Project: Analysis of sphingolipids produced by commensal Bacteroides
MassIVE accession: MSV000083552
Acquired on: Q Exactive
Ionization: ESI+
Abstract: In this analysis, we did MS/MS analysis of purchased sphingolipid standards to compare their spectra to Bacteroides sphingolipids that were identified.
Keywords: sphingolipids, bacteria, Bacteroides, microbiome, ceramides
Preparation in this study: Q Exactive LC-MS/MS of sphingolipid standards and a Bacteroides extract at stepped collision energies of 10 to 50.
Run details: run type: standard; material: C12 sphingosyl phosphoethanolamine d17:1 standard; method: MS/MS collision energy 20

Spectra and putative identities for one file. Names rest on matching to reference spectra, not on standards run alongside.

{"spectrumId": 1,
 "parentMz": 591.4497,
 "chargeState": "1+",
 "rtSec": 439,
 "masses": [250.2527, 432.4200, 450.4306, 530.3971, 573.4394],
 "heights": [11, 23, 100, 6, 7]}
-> Level 3: C31H63N2O6P | [M+H]+ | PE-Cer 17:1;O2/12:0 or isomer. Double-bond positions are not determined.
Assigned peaks: m/z 573.4394 C31H62N2O5P+ | m/z 530.3971 C29H57NO5P+ | m/z 450.4306 C29H56NO2+ | m/z 432.4200 C29H54NO+ | m/z 250.2527 C17H32N+

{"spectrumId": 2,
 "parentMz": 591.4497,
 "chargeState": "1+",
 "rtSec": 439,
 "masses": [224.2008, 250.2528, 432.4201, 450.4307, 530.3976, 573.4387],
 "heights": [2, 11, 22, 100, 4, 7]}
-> Tentative: PE-Cer 17:1;O2/12:0 (C31H63N2O6P, [M+H]+).
Assigned peaks: m/z 573.4387 C31H62N2O5P+ | m/z 530.3976 C29H57NO5P+ | m/z 450.4307 C29H56NO2+ | m/z 432.4201 C29H54NO+ | m/z 250.2528 C17H32N+ | m/z 224.2008 C14H26NO+

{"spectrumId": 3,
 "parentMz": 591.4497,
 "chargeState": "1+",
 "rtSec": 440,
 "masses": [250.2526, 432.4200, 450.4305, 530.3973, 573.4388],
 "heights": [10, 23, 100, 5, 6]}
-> [M+H]+ of C31H63N2O6P. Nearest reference: PE-Cer 17:1;O2/12:0; the fit is partial.
Assigned peaks: m/z 573.4388 C31H62N2O5P+ | m/z 530.3973 C29H57NO5P+ | m/z 450.4305 C29H56NO2+ | m/z 432.4200 C29H54NO+ | m/z 250.2526 C17H32N+

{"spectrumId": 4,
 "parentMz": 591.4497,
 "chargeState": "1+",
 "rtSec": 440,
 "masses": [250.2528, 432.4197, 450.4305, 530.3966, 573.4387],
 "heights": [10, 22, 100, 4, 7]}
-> C31H63N2O6P, [M+H]+: PE-Cer 17:1;O2/12:0 or an isomer (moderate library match).
Assigned peaks: m/z 573.4387 C31H62N2O5P+ | m/z 530.3966 C29H57NO5P+ | m/z 450.4305 C29H56NO2+ | m/z 432.4197 C29H54NO+ | m/z 250.2528 C17H32N+

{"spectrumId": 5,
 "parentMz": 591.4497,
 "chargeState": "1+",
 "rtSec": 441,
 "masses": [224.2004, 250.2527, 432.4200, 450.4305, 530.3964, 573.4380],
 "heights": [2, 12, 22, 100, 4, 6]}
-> [M+H]+ of C31H63N2O6P. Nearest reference: PE-Cer 17:1;O2/12:0; the fit is partial. Class: ceramide phosphoethanolamine.
Assigned peaks: m/z 573.4380 C31H62N2O5P+ | m/z 530.3964 C29H57NO5P+ | m/z 450.4305 C29H56NO2+ | m/z 432.4200 C29H54NO+ | m/z 250.2527 C17H32N+ | m/z 224.2004 C14H26NO+

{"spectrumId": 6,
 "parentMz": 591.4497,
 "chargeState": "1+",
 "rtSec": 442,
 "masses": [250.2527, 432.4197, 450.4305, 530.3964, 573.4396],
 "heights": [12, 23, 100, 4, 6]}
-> Level 3: C31H63N2O6P | [M+H]+ | PE-Cer 17:1;O2/12:0 or isomer.
Assigned peaks: m/z 573.4396 C31H62N2O5P+ | m/z 530.3964 C29H57NO5P+ | m/z 450.4305 C29H56NO2+ | m/z 432.4197 C29H54NO+ | m/z 250.2527 C17H32N+

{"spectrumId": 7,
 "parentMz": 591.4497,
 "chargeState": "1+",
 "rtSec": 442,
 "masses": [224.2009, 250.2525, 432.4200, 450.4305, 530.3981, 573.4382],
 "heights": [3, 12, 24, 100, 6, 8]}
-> C31H63N2O6P, [M+H]+: PE-Cer 17:1;O2/12:0 or an isomer (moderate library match). (ceramide phosphoethanolamine).
Assigned peaks: m/z 573.4382 C31H62N2O5P+ | m/z 450.4305 C29H56NO2+ | m/z 432.4200 C29H54NO+ | m/z 250.2525 C17H32N+ | m/z 224.2009 C14H26NO+

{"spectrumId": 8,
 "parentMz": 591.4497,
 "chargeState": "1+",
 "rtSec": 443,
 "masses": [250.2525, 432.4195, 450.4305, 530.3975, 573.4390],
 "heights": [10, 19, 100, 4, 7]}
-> [M+H]+ of C31H63N2O6P. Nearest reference: PE-Cer 17:1;O2/12:0; the fit is partial. Compound class: ceramide phosphoethanolamine.
Assigned peaks: m/z 573.4390 C31H62N2O5P+ | m/z 530.3975 C29H57NO5P+ | m/z 450.4305 C29H56NO2+ | m/z 432.4195 C29H54NO+ | m/z 250.2525 C17H32N+

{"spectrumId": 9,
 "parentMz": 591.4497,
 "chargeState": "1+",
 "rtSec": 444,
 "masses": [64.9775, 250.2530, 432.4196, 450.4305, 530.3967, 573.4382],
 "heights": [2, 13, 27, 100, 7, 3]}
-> Level 3: C31H63N2O6P | [M+H]+ | PE-Cer 17:1;O2/12:0 or isomer.
Assigned peaks: m/z 573.4382 C31H62N2O5P+ | m/z 530.3967 C29H57NO5P+ | m/z 450.4305 C29H56NO2+ | m/z 432.4196 C29H54NO+ | m/z 250.2530 C17H32N+

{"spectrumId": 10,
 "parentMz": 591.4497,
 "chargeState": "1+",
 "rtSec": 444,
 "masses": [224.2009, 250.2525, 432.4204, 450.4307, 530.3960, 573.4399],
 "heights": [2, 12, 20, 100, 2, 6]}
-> [M+H]+ of C31H63N2O6P. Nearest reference: PE-Cer 17:1;O2/12:0; the fit is partial. Class: ceramide phosphoethanolamine.
Assigned peaks: m/z 573.4399 C31H62N2O5P+ | m/z 530.3960 C29H57NO5P+ | m/z 450.4307 C29H56NO2+ | m/z 432.4204 C29H54NO+ | m/z 250.2525 C17H32N+ | m/z 224.2009 C14H26NO+

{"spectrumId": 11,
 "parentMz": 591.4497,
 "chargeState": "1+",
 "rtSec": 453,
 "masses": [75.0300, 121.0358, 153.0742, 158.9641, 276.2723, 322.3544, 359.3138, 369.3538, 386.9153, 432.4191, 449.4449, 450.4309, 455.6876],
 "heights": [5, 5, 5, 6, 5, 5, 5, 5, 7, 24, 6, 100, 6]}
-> Ion C31H64N2O6P+, likely [M+H]+ of C31H63N2O6P; structure open. Likely class: Organic phosphoric acids and derivatives.
Assigned peaks: m/z 450.4309 C29H56NO2+ | m/z 449.4449 C29H57N2O+ | m/z 432.4191 C29H54NO+

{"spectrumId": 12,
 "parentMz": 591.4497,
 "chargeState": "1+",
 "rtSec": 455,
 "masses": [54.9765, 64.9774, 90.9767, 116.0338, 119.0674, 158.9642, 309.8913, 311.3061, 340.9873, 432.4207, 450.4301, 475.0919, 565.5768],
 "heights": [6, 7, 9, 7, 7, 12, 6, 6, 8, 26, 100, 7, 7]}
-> Ion C31H64N2O6P+, likely [M+H]+ of C31H63N2O6P; structure open. Likely class: Organic phosphoric acids and derivatives.
Assigned peaks: m/z 450.4301 C29H56NO2+ | m/z 432.4207 C29H54NO+ | m/z 311.3061 C19H39N2O+ | m/z 116.0338 C4H6NO3+

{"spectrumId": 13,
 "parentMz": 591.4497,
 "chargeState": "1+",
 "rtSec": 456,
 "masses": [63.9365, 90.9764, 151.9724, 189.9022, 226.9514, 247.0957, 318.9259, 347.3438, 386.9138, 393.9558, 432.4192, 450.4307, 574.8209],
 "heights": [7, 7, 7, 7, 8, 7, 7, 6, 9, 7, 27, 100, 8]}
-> [M+H]+ of PE-Cer 29:1;O2, C31H63N2O6P.
Assigned peaks: m/z 450.4307 C29H56NO2+ | m/z 432.4192 C29H54NO+

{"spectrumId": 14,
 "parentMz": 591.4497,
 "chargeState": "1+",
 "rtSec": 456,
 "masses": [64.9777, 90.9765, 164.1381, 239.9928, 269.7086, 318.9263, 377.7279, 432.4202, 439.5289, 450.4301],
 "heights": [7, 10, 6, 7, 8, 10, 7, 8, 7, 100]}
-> Ion C31H64N2O6P+, likely [M+H]+ of C31H63N2O6P; structure open. Likely class: Organic phosphoric acids and derivatives.
Assigned peaks: m/z 450.4301 C29H56NO2+ | m/z 432.4202 C29H54NO+

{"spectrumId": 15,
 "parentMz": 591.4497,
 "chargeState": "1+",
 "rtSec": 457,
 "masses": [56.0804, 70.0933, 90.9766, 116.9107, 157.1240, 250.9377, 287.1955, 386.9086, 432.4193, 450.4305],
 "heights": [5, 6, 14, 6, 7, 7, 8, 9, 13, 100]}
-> [M+H]+ of PE-Cer 29:1;O2, C31H63N2O6P.
Assigned peaks: m/z 450.4305 C29H56NO2+ | m/z 432.4193 C29H54NO+
